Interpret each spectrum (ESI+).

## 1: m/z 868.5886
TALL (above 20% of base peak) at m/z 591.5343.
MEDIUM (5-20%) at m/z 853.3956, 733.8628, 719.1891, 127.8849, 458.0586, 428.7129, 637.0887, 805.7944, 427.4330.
Level 3: PI 35:1 | C44H83O13P | [M+NH4]+.

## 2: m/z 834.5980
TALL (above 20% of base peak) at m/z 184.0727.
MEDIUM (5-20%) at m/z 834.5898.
Level 3: PC 40:6 | C48H84NO8P | [M+H]+.

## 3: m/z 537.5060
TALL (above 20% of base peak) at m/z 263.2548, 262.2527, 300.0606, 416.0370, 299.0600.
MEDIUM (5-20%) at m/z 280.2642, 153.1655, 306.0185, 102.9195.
No annotation.

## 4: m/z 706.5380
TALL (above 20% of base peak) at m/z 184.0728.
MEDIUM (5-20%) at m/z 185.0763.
Ion C38H77NO8P+, likely [M+H]+ of C38H76NO8P; structure open. Class: Glycerophospholipids.

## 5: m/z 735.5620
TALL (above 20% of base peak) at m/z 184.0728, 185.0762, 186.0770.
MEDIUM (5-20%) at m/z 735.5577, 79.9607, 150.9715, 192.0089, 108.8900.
No annotation.

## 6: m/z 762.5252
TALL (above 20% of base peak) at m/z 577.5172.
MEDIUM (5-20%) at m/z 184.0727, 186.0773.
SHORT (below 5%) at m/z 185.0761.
Lipid: PS 34:1 (C40H76NO10P, [M+H]+).

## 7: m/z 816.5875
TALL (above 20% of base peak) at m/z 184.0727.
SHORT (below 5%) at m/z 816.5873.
ether phosphatidylcholine; PC O-40:8; C48H82NO7P; [M+H]+. Only the total of carbons and double bonds is known.

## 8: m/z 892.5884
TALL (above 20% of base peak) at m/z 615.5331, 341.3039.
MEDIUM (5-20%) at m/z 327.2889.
Assigned ions: 615.5331 C40H71O4+, 341.3039 C21H41O3+, 327.2889 C20H39O3+. phosphatidylinositol; PI 37:3; C46H83O13P; [M+NH4]+. Only the total of carbons and double bonds is known.

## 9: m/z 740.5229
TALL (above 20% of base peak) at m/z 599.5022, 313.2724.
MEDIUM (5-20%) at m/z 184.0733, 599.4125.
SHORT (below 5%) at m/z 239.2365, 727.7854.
Peaks explained: 599.5022 C39H67O4+, 313.2724 C19H37O3+, 239.2365 C16H31O+, 184.0733 C5H15NO4P+. The ion is C41H75NO8P+.

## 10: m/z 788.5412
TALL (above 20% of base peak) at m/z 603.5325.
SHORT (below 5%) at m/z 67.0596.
Fragments are those of a phosphatidylserine. Mass fits PS 36:2, C42H78NO10P, as [M+H]+. Only the total of carbons and double bonds is known.

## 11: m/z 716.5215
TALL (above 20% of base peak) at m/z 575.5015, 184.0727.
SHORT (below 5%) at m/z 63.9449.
The ion is C39H75NO8P+.

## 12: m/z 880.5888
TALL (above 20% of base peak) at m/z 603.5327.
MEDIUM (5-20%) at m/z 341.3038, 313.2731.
Assigned ions: 603.5327 C39H71O4+, 341.3038 C21H41O3+. Lipid: PI 36:2 (C45H83O13P, [M+NH4]+). Only the total of carbons and double bonds is known.

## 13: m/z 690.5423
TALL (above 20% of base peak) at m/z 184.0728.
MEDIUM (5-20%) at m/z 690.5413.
The ion is C38H77NO7P+.

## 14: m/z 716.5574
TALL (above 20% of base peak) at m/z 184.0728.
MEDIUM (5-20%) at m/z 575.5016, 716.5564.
Fragments: 575.5016 C37H67O4+, 184.0728 C5H15NO4P+. Ion C40H79NO7P+, likely [M+H]+ of C40H78NO7P; structure open.

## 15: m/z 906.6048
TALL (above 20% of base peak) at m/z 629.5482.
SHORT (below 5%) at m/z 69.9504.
phosphatidylinositol; PI 38:3; C47H85O13P; [M+NH4]+. Only the total of carbons and double bonds is known.

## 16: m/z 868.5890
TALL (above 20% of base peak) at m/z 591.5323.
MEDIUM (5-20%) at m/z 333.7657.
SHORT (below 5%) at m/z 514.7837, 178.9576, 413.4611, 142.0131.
Level 3: PI 35:1 | C44H83O13P | [M+NH4]+. Sum composition; the individual chains are not resolved.

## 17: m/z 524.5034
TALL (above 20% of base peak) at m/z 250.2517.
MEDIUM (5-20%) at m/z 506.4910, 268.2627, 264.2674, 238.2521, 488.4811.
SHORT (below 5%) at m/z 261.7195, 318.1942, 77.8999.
Main product ions: 506.4910 C33H64NO2+, 250.2517 C17H32N+. Ion C33H66NO3+, likely [M+H]+ of C33H65NO3; structure open.

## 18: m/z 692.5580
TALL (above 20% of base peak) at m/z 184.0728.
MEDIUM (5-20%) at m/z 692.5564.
[M+H]+ of PC O-30:0, C38H78NO7P.

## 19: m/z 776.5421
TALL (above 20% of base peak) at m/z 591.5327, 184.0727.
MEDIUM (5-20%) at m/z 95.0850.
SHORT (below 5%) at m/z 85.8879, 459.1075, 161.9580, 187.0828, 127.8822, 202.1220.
Fragments are those of a phosphatidylserine. Mass fits PS 35:1, C41H78NO10P, as [M+H]+.

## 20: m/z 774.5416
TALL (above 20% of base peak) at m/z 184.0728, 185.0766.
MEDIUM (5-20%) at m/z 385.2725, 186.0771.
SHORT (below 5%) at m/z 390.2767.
The ion is C45H77NO7P+.

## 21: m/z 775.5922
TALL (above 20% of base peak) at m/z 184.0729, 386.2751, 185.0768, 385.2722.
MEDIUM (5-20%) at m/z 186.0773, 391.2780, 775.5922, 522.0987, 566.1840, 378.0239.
No confident match or formula.

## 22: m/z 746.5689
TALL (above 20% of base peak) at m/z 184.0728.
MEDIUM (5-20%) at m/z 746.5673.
[M+H]+ of PC 33:1, C41H80NO8P.

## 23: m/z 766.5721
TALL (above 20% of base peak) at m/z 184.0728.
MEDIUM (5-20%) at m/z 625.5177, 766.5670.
[M+H]+ of PC O-36:5, C44H80NO7P (rule-based lipid annotation). Only the total of carbons and double bonds is known.

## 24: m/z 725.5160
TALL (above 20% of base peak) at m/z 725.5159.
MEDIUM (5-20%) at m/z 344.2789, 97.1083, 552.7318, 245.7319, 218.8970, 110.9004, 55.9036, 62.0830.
Unknown.

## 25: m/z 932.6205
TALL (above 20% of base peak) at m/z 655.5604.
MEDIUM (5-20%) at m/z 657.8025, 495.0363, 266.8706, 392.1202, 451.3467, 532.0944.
Lipid: PI 40:4 (C49H87O13P, [M+NH4]+). Sum composition; the individual chains are not resolved.

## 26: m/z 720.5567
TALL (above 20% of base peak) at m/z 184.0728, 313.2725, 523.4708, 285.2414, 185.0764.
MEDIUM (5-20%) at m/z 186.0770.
PC 31:0, C39H78NO8P, [M+H]+; phosphatidylcholine by its class-specific fragments. Sum composition; the individual chains are not resolved.

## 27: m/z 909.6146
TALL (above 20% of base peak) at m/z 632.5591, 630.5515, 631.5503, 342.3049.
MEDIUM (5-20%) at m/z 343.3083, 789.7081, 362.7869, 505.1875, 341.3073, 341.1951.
Unassigned.

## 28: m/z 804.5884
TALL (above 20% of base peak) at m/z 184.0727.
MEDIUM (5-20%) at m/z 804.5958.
The ion is best explained as C47H83NO7P+.

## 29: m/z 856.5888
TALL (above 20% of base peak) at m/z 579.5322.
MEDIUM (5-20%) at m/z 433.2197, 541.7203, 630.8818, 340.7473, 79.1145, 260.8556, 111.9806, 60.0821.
Level 3: PI 34:0 | C43H83O13P | [M+NH4]+.

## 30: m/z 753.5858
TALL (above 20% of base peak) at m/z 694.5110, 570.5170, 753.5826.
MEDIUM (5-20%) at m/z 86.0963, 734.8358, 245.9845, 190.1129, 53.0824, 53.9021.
Peaks explained: 694.5110 C38H74NNaO6P+, 86.0963 C5H12N+. [M+Na]+ of SM 36:1;O2, C41H83N2O6P.

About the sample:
Sample origin: Homo sapiens
Mass spectrometer: Thermo Q Exactive Orbitrap
Study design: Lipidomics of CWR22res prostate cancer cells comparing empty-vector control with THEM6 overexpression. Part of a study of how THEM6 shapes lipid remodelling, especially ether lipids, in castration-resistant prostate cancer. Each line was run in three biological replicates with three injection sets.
This injection: extract: butanol-methanol 1:1; material: prostate cancer cells; strain: CWR22res; genotype: THEM6 overexpression; chromatography: Reversed phase; Acquity CSH C18 (100 x 2.1mm, 1.7um)
Project: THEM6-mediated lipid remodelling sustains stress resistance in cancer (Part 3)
